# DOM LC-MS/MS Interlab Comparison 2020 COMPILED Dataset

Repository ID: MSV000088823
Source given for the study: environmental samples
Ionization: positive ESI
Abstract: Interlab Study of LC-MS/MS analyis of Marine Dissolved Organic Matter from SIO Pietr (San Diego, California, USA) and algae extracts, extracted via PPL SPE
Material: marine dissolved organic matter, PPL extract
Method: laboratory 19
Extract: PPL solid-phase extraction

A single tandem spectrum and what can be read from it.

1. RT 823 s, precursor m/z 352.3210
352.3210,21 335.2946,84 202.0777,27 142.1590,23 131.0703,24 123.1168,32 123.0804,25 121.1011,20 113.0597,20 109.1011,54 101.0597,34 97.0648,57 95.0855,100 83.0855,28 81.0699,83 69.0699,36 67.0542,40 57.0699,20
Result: The ion is C22H42NO2+.
Peak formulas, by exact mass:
- 57.0699 C4H9+
- 67.0542 C5H7+
- 69.0699 C5H9+
- 81.0699 C6H9+
- 83.0855 C6H11+
- 95.0855 C7H11+
- 97.0648 C6H9O+
- 101.0597 C5H9O2+
- 109.1011 C8H13+
- 113.0597 C6H9O2+
- 123.1168 C9H15+
- 142.1590 C9H20N+
- 335.2946 C22H39O2+ (NH3 lost)
- 352.3210 C22H42NO2+ (precursor)
